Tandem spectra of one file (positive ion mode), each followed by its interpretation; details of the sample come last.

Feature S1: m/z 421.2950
55.0551 (rel. int. 18) (C4H7+)
57.0344 (rel. int. 11) (C3H5O+)
57.0707 (rel. int. 13) (C4H9+)
67.0551 (rel. int. 28) (C5H7+)
69.0707 (rel. int. 32) (C5H9+)
79.0550 (rel. int. 23) (C6H7+)
81.0706 (rel. int. 46) (C6H9+)
83.0863 (rel. int. 12) (C6H11+)
91.0548 (rel. int. 13) (C7H7+)
93.0704 (rel. int. 34) (C7H9+)
95.0861 (rel. int. 43) (C7H11+)
97.0654 (rel. int. 13) (C6H9O+)
105.0703 (rel. int. 21) (C8H9+)
107.0859 (rel. int. 38) (C8H11+)
109.0652 (rel. int. 18) (C7H9O+)
109.1016 (rel. int. 17) (C8H13+)
119.0858 (rel. int. 20) (C9H11+)
121.1014 (rel. int. 17) (C9H13+)
123.0806 (rel. int. 13) (C8H11O+)
123.1171 (rel. int. 10) (C9H15+)
131.0858 (rel. int. 12) (C10H11+)
133.1014 (rel. int. 14) (C10H13+)
135.0805 (rel. int. 22) (C9H11O+)
135.1171 (rel. int. 23) (C10H15+)
137.0598 (rel. int. 20) (C8H9O2+)
145.1012 (rel. int. 17) (C11H13+)
147.1169 (rel. int. 11) (C11H15+)
157.1015 (rel. int. 11) (C12H13+)
159.1169 (rel. int. 14) (C12H15+)
267.2109 (rel. int. 11)
305.2474 (rel. int. 86) (C20H33O2+)
319.2638 (rel. int. 29) (C21H35O2+)
347.2581 (rel. int. 100) (C22H35O3+ loss of C3H6O2)
365.2685 (rel. int. 11) (C22H37O4+ loss of C3H4O)
403.3367 (rel. int. 14)
421.2941 (rel. int. 43) (C25H41O5+ (precursor))
ID: Composition C25H41O5+; not identified further. Energy setting: 27.5.

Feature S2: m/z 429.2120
55.0551 (rel. int. 23) (C4H7+)
57.0344 (rel. int. 26) (C3H5O+)
61.0293 (rel. int. 24) (C2H5O2+)
67.0551 (rel. int. 34) (C5H7+)
69.0343 (rel. int. 29) (C4H5O+)
79.0549 (rel. int. 35) (C6H7+)
81.0342 (rel. int. 100) (C5H5O+)
81.0706 (rel. int. 34) (C6H9+)
83.0498 (rel. int. 18) (C5H7O+)
83.0862 (rel. int. 20) (C6H11+)
85.0291 (rel. int. 40) (C4H5O2+)
91.0548 (rel. int. 33) (C7H7+)
93.0704 (rel. int. 23) (C7H9+)
95.0497 (rel. int. 71) (C6H7O+)
97.0290 (rel. int. 41) (C5H5O2+)
105.0704 (rel. int. 22) (C8H9+)
107.0496 (rel. int. 17) (C7H7O+)
107.0860 (rel. int. 15) (C8H11+)
109.0287 (rel. int. 19) (C6H5O2+)
119.0857 (rel. int. 20) (C9H11+)
123.0443 (rel. int. 31) (C7H7O2+)
127.0391 (rel. int. 17) (C6H7O3+)
129.0701 (rel. int. 13) (C10H9+)
131.0855 (rel. int. 14) (C10H11+)
147.1169 (rel. int. 22) (C11H15+)
163.1116 (rel. int. 17) (C11H15O+)
175.1117 (rel. int. 15) (C12H15O+)
193.1225 (rel. int. 40) (C12H17O2+)
211.1327 (rel. int. 49) (C12H19O3+)
235.1330 (rel. int. 46) (C14H19O3+)
259.1338 (rel. int. 14)
267.1594 (rel. int. 26) (C15H23O4+)
273.1488 (rel. int. 22)
301.1442 (rel. int. 21) (C18H21O4+)
309.1697 (rel. int. 25) (C17H25O5+)
429.2120 (rel. int. 55) (C21H33O9+ (precursor))
ID: Composition C21H33O9+; not identified further. Energy setting: 27.5.

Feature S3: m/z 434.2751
55.0551 (rel. int. 19) (C4H7+)
67.0551 (rel. int. 25) (C5H7+)
69.0342 (rel. int. 11) (C4H5O+)
69.0706 (rel. int. 21) (C5H9+)
71.0499 (rel. int. 32) (C4H7O+)
79.0548 (rel. int. 23) (C6H7+)
81.0705 (rel. int. 46) (C6H9+)
83.0861 (rel. int. 9) (C6H11+)
85.0289 (rel. int. 25) (C4H5O2+)
91.0548 (rel. int. 23) (C7H7+)
93.0704 (rel. int. 56) (C7H9+)
95.0860 (rel. int. 72) (C7H11+)
97.0654 (rel. int. 21) (C6H9O+)
105.0703 (rel. int. 79) (C8H9+)
107.0495 (rel. int. 10) (C7H7O+)
107.0859 (rel. int. 62) (C8H11+)
109.1016 (rel. int. 31) (C8H13+)
119.0859 (rel. int. 40) (C9H11+)
121.1014 (rel. int. 35) (C9H13+)
123.1170 (rel. int. 10) (C9H15+)
125.0961 (rel. int. 25) (C8H13O+)
131.0857 (rel. int. 11) (C10H11+)
133.1013 (rel. int. 93) (C10H13+)
135.1169 (rel. int. 14) (C10H15+)
143.1068 (rel. int. 28) (C8H15O2+)
145.1012 (rel. int. 26) (C11H13+)
147.1169 (rel. int. 44) (C11H15+)
149.1326 (rel. int. 53) (C11H17+)
159.1167 (rel. int. 22) (C12H15+)
161.1326 (rel. int. 13) (C12H17+)
167.0704 (rel. int. 13) (C9H11O3+)
167.1431 (rel. int. 100) (C11H19O+)
181.0496 (rel. int. 19) (C9H9O4+)
201.1640 (rel. int. 30) (C15H21+)
219.1744 (rel. int. 83) (C15H23O+)
237.1852 (rel. int. 10) (C15H25O2+)
ID: Likely formula C21H36O8 ([M+NH4]+, ion C21H40NO8+). Energy setting: 27.5.

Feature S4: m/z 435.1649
65.0394 (rel. int. 8) (C5H5+)
67.0550 (rel. int. 5) (C5H7+)
69.0343 (rel. int. 10) (C4H5O+)
79.0548 (rel. int. 9) (C6H7+)
85.0291 (rel. int. 17) (C4H5O2+)
87.0445 (rel. int. 5) (C4H7O2+)
91.0547 (rel. int. 5) (C7H7+)
95.0496 (rel. int. 5) (C6H7O+)
97.0289 (rel. int. 8) (C5H5O2+)
105.0704 (rel. int. 6) (C8H9+)
107.0496 (rel. int. 20) (C7H7O+)
115.0394 (rel. int. 6) (C5H7O3+)
115.0543 (rel. int. 5) (C9H7+)
117.0701 (rel. int. 5) (C9H9+)
127.0391 (rel. int. 7) (C6H7O3+)
129.0699 (rel. int. 5) (C10H9+)
133.0494 (rel. int. 7) (C5H9O4+)
145.0645 (rel. int. 11) (C10H9O+)
161.0601 (rel. int. 7) (C10H9O2+)
167.0703 (rel. int. 50) (C9H11O3+)
171.0656 (rel. int. 6) (C8H11O4+)
172.0518 (rel. int. 10) (C11H8O2+•)
173.0598 (rel. int. 5) (C11H9O2+)
181.0495 (rel. int. 100) (C9H9O4+)
187.0748 (rel. int. 10)
201.0549 (rel. int. 5) (C12H9O3+)
204.1025 (rel. int. 7)
205.0861 (rel. int. 5) (C12H13O3+)
218.0571 (rel. int. 8)
221.0804 (rel. int. 8) (C12H13O4+)
233.0807 (rel. int. 65) (C13H13O4+)
263.0923 (rel. int. 13) (C14H15O5+)
387.1447 (rel. int. 8) (C21H23O7+ loss of CH4O2)
399.1439 (rel. int. 6) (C22H23O7+ loss of 2 H2O)
403.2212 (rel. int. 6)
417.1544 (rel. int. 26) (C22H25O8+ loss of H2O)
ID: Likely formula C22H26O9 ([M+H]+, ion C22H27O9+). Energy setting: 27.5.
Chance of each structure for C22H26O9 [M+H]+: Ciwujiatone, COc1cc(C(=O)C2COC(c3cc(OC)c(O)c(OC)c3)C2CO)cc(OC)c1O, p=0.45; none of these, p=0.55

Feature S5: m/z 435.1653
65.0394 (rel. int. 6) (C5H5+)
67.0551 (rel. int. 4) (C5H7+)
69.0344 (rel. int. 5) (C4H5O+)
79.0549 (rel. int. 9) (C6H7+)
85.0291 (rel. int. 7) (C4H5O2+)
86.0973 (rel. int. 5)
91.0549 (rel. int. 7) (C7H7+)
95.0497 (rel. int. 5) (C6H7O+)
97.0654 (rel. int. 6) (C6H9O+)
107.0495 (rel. int. 20) (C7H7O+)
115.0548 (rel. int. 5) (C9H7+)
117.0701 (rel. int. 5) (C9H9+)
123.0445 (rel. int. 4) (C7H7O2+)
124.0517 (rel. int. 4)
125.0600 (rel. int. 5) (C7H9O2+)
144.0570 (rel. int. 5)
145.0648 (rel. int. 10) (C10H9O+)
161.0600 (rel. int. 6) (C10H9O2+)
167.0704 (rel. int. 52) (C9H11O3+)
171.0660 (rel. int. 8) (C8H11O4+)
172.0521 (rel. int. 13) (C11H8O2+•)
173.0598 (rel. int. 7) (C11H9O2+)
181.0496 (rel. int. 100) (C9H9O4+)
187.0751 (rel. int. 9) (C12H11O2+)
200.0473 (rel. int. 7)
201.0546 (rel. int. 8) (C12H9O3+)
209.0811 (rel. int. 4) (C11H13O4+)
218.0570 (rel. int. 12) (C12H10O4+•)
219.1007 (rel. int. 5)
221.0804 (rel. int. 7) (C12H13O4+)
233.0808 (rel. int. 68) (C13H13O4+)
255.0650 (rel. int. 5) (C15H11O4+)
263.0919 (rel. int. 11) (C14H15O5+)
387.1440 (rel. int. 7) (C21H23O7+ loss of CH4O2)
399.1432 (rel. int. 5)
417.1545 (rel. int. 39) (C22H25O8+ loss of H2O)
ID: Likely formula C22H26O9 ([M+H]+, ion C22H27O9+). Energy setting: 27.5.
Chance of each structure for C22H26O9 [M+H]+: Ciwujiatone, COc1cc(C(=O)C2COC(c3cc(OC)c(O)c(OC)c3)C2CO)cc(OC)c1O, p=0.45; none of these, p=0.55

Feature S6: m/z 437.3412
55.0551 (rel. int. 14) (C4H7+)
67.0551 (rel. int. 34) (C5H7+)
69.0707 (rel. int. 21) (C5H9+)
79.0548 (rel. int. 17) (C6H7+)
81.0706 (rel. int. 36) (C6H9+)
83.0862 (rel. int. 12) (C6H11+)
91.0547 (rel. int. 18) (C7H7+)
93.0704 (rel. int. 26) (C7H9+)
95.0860 (rel. int. 34) (C7H11+)
105.0702 (rel. int. 28) (C8H9+)
107.0859 (rel. int. 33) (C8H11+)
109.1015 (rel. int. 34) (C8H13+)
119.0858 (rel. int. 30) (C9H11+)
121.1015 (rel. int. 24) (C9H13+)
123.1172 (rel. int. 15) (C9H15+)
131.0855 (rel. int. 19) (C10H11+)
133.1012 (rel. int. 22) (C10H13+)
135.1171 (rel. int. 28) (C10H15+)
143.0856 (rel. int. 14) (C11H11+)
145.1010 (rel. int. 21) (C11H13+)
147.1171 (rel. int. 12) (C11H15+)
157.1012 (rel. int. 23) (C12H13+)
159.1167 (rel. int. 15) (C12H15+)
161.1327 (rel. int. 12) (C12H17+)
169.1019 (rel. int. 12) (C13H13+)
171.1174 (rel. int. 14) (C13H15+)
173.1327 (rel. int. 13) (C13H17+)
175.1483 (rel. int. 10) (C13H19+)
183.1167 (rel. int. 16) (C14H15+)
185.1328 (rel. int. 10) (C14H17+)
193.0494 (rel. int. 19)
197.1322 (rel. int. 11) (C15H17+)
209.1328 (rel. int. 10) (C16H17+)
251.1799 (rel. int. 11) (C19H23+)
419.3310 (rel. int. 36) (C30H43O+ loss of H2O)
437.3418 (rel. int. 100) (C30H45O2+ (precursor))
ID: Composition C30H45O2+; not identified further. Energy setting: 27.5.
Chance of each structure for C30H46O3 [M+H-H2O]+: Seocalcitol, C=C1C(=CC=C2CCCC3(C)C2CCC3C(C)C=CC=CC(O)(CC)CC)CC(O)CC1O, p=0.17; none of these, p=0.83

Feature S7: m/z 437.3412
55.0550 (rel. int. 16) (C4H7+)
67.0550 (rel. int. 30) (C5H7+)
69.0706 (rel. int. 19) (C5H9+)
79.0549 (rel. int. 18) (C6H7+)
81.0705 (rel. int. 39) (C6H9+)
91.0547 (rel. int. 22) (C7H7+)
93.0704 (rel. int. 36) (C7H9+)
95.0860 (rel. int. 63) (C7H11+)
105.0703 (rel. int. 43) (C8H9+)
107.0859 (rel. int. 38) (C8H11+)
109.1015 (rel. int. 37) (C8H13+)
119.0857 (rel. int. 52) (C9H11+)
121.1014 (rel. int. 28) (C9H13+)
131.0856 (rel. int. 30) (C10H11+)
133.1012 (rel. int. 25) (C10H13+)
135.1169 (rel. int. 17) (C10H15+)
143.0856 (rel. int. 27) (C11H11+)
145.1011 (rel. int. 40) (C11H13+)
147.1169 (rel. int. 21) (C11H15+)
157.1012 (rel. int. 30) (C12H13+)
159.1169 (rel. int. 24) (C12H15+)
161.1324 (rel. int. 18) (C12H17+)
169.1011 (rel. int. 15) (C13H13+)
171.1166 (rel. int. 21) (C13H15+)
173.1323 (rel. int. 19) (C13H17+)
175.1483 (rel. int. 18) (C13H19+)
183.1168 (rel. int. 15) (C14H15+)
185.1325 (rel. int. 18) (C14H17+)
187.1481 (rel. int. 21) (C14H19+)
197.1324 (rel. int. 13) (C15H17+)
199.1482 (rel. int. 25) (C15H19+)
201.1638 (rel. int. 18) (C15H21+)
213.1636 (rel. int. 14) (C16H21+)
401.3200 (rel. int. 16)
419.3308 (rel. int. 64) (C30H43O+ loss of H2O)
437.3415 (rel. int. 100) (C30H45O2+ (precursor))
ID: Composition C30H45O2+; not identified further. Energy setting: 27.5.

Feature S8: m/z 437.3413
55.0551 (rel. int. 12) (C4H7+)
57.0707 (rel. int. 12) (C4H9+)
67.0550 (rel. int. 18) (C5H7+)
69.0707 (rel. int. 15) (C5H9+)
79.0550 (rel. int. 13) (C6H7+)
81.0706 (rel. int. 28) (C6H9+)
91.0548 (rel. int. 14) (C7H7+)
93.0704 (rel. int. 31) (C7H9+)
95.0860 (rel. int. 46) (C7H11+)
105.0703 (rel. int. 32) (C8H9+)
107.0859 (rel. int. 47) (C8H11+)
109.1015 (rel. int. 31) (C8H13+)
119.0858 (rel. int. 30) (C9H11+)
121.1014 (rel. int. 61) (C9H13+)
123.1171 (rel. int. 11) (C9H15+)
131.0856 (rel. int. 14) (C10H11+)
133.0649 (rel. int. 17) (C9H9O+)
133.1011 (rel. int. 15) (C10H13+)
135.1169 (rel. int. 30) (C10H15+)
137.1325 (rel. int. 46) (C10H17+)
143.0858 (rel. int. 14) (C11H11+)
145.1013 (rel. int. 20) (C11H13+)
147.1169 (rel. int. 13) (C11H15+)
149.1323 (rel. int. 13) (C11H17+)
157.1012 (rel. int. 19) (C12H13+)
159.1169 (rel. int. 16) (C12H15+)
161.1326 (rel. int. 16) (C12H17+)
163.1484 (rel. int. 12) (C12H19+)
183.1170 (rel. int. 20) (C14H15+)
195.1169 (rel. int. 11) (C15H15+)
203.1793 (rel. int. 16) (C15H23+)
251.1794 (rel. int. 14) (C19H23+)
283.2055 (rel. int. 17) (C20H27O+)
395.2943 (rel. int. 20) (C27H39O2+ loss of C3H6)
419.3312 (rel. int. 30) (C30H43O+ loss of H2O)
437.3411 (rel. int. 100) (C30H45O2+ (precursor))
ID: Composition C30H45O2+; not identified further. Energy setting: 27.5.

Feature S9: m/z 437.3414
55.0551 (rel. int. 37) (C4H7+)
67.0551 (rel. int. 100) (C5H7+)
69.0707 (rel. int. 48) (C5H9+)
79.0549 (rel. int. 46) (C6H7+)
81.0705 (rel. int. 66) (C6H9+)
83.0862 (rel. int. 22) (C6H11+)
91.0548 (rel. int. 50) (C7H7+)
93.0704 (rel. int. 60) (C7H9+)
95.0861 (rel. int. 70) (C7H11+)
105.0703 (rel. int. 62) (C8H9+)
107.0859 (rel. int. 58) (C8H11+)
109.1016 (rel. int. 77) (C8H13+)
111.0808 (rel. int. 27) (C7H11O+)
117.0702 (rel. int. 22) (C9H9+)
119.0858 (rel. int. 52) (C9H11+)
121.1014 (rel. int. 38) (C9H13+)
131.0857 (rel. int. 44) (C10H11+)
133.1014 (rel. int. 36) (C10H13+)
135.1169 (rel. int. 20) (C10H15+)
137.1326 (rel. int. 38) (C10H17+)
143.0857 (rel. int. 25) (C11H11+)
145.1013 (rel. int. 57) (C11H13+)
147.1169 (rel. int. 26) (C11H15+)
157.1012 (rel. int. 31) (C12H13+)
159.1170 (rel. int. 40) (C12H15+)
163.0390 (rel. int. 21)
169.1012 (rel. int. 19) (C13H13+)
171.1168 (rel. int. 23) (C13H15+)
173.1329 (rel. int. 18) (C13H17+)
183.1172 (rel. int. 25) (C14H15+)
187.1479 (rel. int. 18) (C14H19+)
201.1640 (rel. int. 22) (C15H21+)
209.1327 (rel. int. 27) (C16H17+)
275.2010 (rel. int. 18) (C18H27O2+)
419.3307 (rel. int. 50) (C30H43O+ loss of H2O)
437.3423 (rel. int. 81) (C30H45O2+ (precursor))
ID: Composition C30H45O2+; not identified further. Energy setting: 27.5.

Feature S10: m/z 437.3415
55.0551 (rel. int. 29) (C4H7+)
67.0551 (rel. int. 58) (C5H7+)
69.0707 (rel. int. 37) (C5H9+)
79.0549 (rel. int. 32) (C6H7+)
81.0342 (rel. int. 18) (C5H5O+)
81.0705 (rel. int. 82) (C6H9+)
83.0862 (rel. int. 21) (C6H11+)
85.0291 (rel. int. 18) (C4H5O2+)
91.0547 (rel. int. 32) (C7H7+)
93.0704 (rel. int. 56) (C7H9+)
95.0861 (rel. int. 100) (C7H11+)
97.0653 (rel. int. 27) (C6H9O+)
105.0703 (rel. int. 61) (C8H9+)
107.0859 (rel. int. 54) (C8H11+)
109.1015 (rel. int. 56) (C8H13+)
119.0858 (rel. int. 57) (C9H11+)
121.1015 (rel. int. 33) (C9H13+)
131.0855 (rel. int. 33) (C10H11+)
133.1012 (rel. int. 35) (C10H13+)
135.1167 (rel. int. 19) (C10H15+)
143.0856 (rel. int. 33) (C11H11+)
145.1012 (rel. int. 47) (C11H13+)
147.1169 (rel. int. 24) (C11H15+)
157.1013 (rel. int. 42) (C12H13+)
159.1167 (rel. int. 35) (C12H15+)
161.1324 (rel. int. 21) (C12H17+)
169.1011 (rel. int. 21) (C13H13+)
171.1167 (rel. int. 34) (C13H15+)
173.1326 (rel. int. 23) (C13H17+)
175.1484 (rel. int. 19) (C13H19+)
183.1172 (rel. int. 19) (C14H15+)
187.1483 (rel. int. 22) (C14H19+)
199.1481 (rel. int. 25) (C15H19+)
401.3223 (rel. int. 18) (C30H41+ loss of 2 H2O)
419.3308 (rel. int. 69) (C30H43O+ loss of H2O)
437.3423 (rel. int. 96) (C30H45O2+ (precursor))
ID: Composition C30H45O2+; not identified further. Energy setting: 27.5.
Chance of each structure for C30H46O3 [M+H-H2O]+: Seocalcitol, C=C1C(=CC=C2CCCC3(C)C2CCC3C(C)C=CC=CC(O)(CC)CC)CC(O)CC1O, p=0.17; none of these, p=0.83

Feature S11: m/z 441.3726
55.0551 (rel. int. 11) (C4H7+)
67.0550 (rel. int. 17) (C5H7+)
69.0706 (rel. int. 33) (C5H9+)
79.0548 (rel. int. 8) (C6H7+)
81.0705 (rel. int. 28) (C6H9+)
83.0861 (rel. int. 12) (C6H11+)
91.0549 (rel. int. 8) (C7H7+)
93.0704 (rel. int. 17) (C7H9+)
95.0861 (rel. int. 46) (C7H11+)
105.0702 (rel. int. 20) (C8H9+)
107.0859 (rel. int. 29) (C8H11+)
109.1016 (rel. int. 51) (C8H13+)
119.0858 (rel. int. 27) (C9H11+)
121.1014 (rel. int. 32) (C9H13+)
123.1171 (rel. int. 21) (C9H15+)
131.0855 (rel. int. 10) (C10H11+)
133.1013 (rel. int. 26) (C10H13+)
135.1169 (rel. int. 18) (C10H15+)
145.1011 (rel. int. 13) (C11H13+)
147.1168 (rel. int. 18) (C11H15+)
149.1327 (rel. int. 10) (C11H17+)
157.1014 (rel. int. 7) (C12H13+)
159.1168 (rel. int. 18) (C12H15+)
161.1325 (rel. int. 12) (C12H17+)
163.1483 (rel. int. 9) (C12H19+)
173.1326 (rel. int. 14) (C13H17+)
175.1487 (rel. int. 8) (C13H19+)
187.1476 (rel. int. 8) (C14H19+)
201.1643 (rel. int. 8) (C15H21+)
203.1799 (rel. int. 8) (C15H23+)
271.2423 (rel. int. 8) (C20H31+)
285.2572 (rel. int. 37)
289.2166 (rel. int. 7) (C19H29O2+)
405.3514 (rel. int. 9) (C30H45+ loss of 2 H2O)
423.3626 (rel. int. 18) (C30H47O+ loss of H2O)
441.3733 (rel. int. 100) (C30H49O2+ (precursor))
ID: Composition C30H49O2+; not identified further. Energy setting: 27.5.
Chance of each structure for C30H48O2 [M+H]+: allobetulone, CC1(C)CCC23CCC4(C)C(CCC5C6(C)CCC(=O)C(C)(C)C6CCC54C)C2C1OC3, p=0.08; Betulinaldehyde, C=C(C)C1CCC2(C=O)CCC3(C)C(CCC4C5(C)CCC(O)C(C)(C)C5CCC43C)C12, p=0.04; CC1(C)CCC23CCC4(C)C(CCC5C6(C)C(=O)CCC(C)(C)C6CCC54C)C2C1OC3, p=0.04; C=C(C=O)C1CCC2(C)CCC3(C)C(CCC4C5(C)CCC(O)C(C)(C)C5CCC43C)C12, p=0.03; none of these, p=0.81

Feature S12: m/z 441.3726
55.0551 (rel. int. 30) (C4H7+)
67.0551 (rel. int. 40) (C5H7+)
69.0707 (rel. int. 39) (C5H9+)
79.0549 (rel. int. 30) (C6H7+)
81.0705 (rel. int. 73) (C6H9+)
83.0862 (rel. int. 22) (C6H11+)
91.0547 (rel. int. 26) (C7H7+)
93.0704 (rel. int. 61) (C7H9+)
95.0861 (rel. int. 98) (C7H11+)
97.1015 (rel. int. 14) (C7H13+)
105.0703 (rel. int. 59) (C8H9+)
107.0859 (rel. int. 98) (C8H11+)
109.1016 (rel. int. 100) (C8H13+)
119.0859 (rel. int. 70) (C9H11+)
121.1014 (rel. int. 85) (C9H13+)
123.1170 (rel. int. 35) (C9H15+)
131.0854 (rel. int. 13) (C10H11+)
133.1013 (rel. int. 55) (C10H13+)
135.1169 (rel. int. 58) (C10H15+)
145.1013 (rel. int. 25) (C11H13+)
147.1167 (rel. int. 45) (C11H15+)
149.1325 (rel. int. 35) (C11H17+)
159.1170 (rel. int. 50) (C12H15+)
161.1326 (rel. int. 41) (C12H17+)
163.1480 (rel. int. 25) (C12H19+)
173.1327 (rel. int. 14) (C13H17+)
175.1479 (rel. int. 19) (C13H19+)
177.1635 (rel. int. 19) (C13H21+)
187.1479 (rel. int. 18) (C14H19+)
189.1639 (rel. int. 19) (C14H21+)
191.1798 (rel. int. 21) (C14H23+)
203.1792 (rel. int. 36) (C15H23+)
205.1588 (rel. int. 39) (C14H21O+)
217.1950 (rel. int. 73) (C16H25+)
423.3638 (rel. int. 40) (C30H47O+ loss of H2O)
441.3773 (rel. int. 41) (C30H49O2+ (precursor))
ID: Composition C30H49O2+; not identified further. Energy setting: 27.5.

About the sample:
Organism listed for the study: Hydrangea macrophylla
MS platform: Q Exactive
Title: Reference metabolome of Hydrangea macrophylla, several tissues, redundant spectra removed
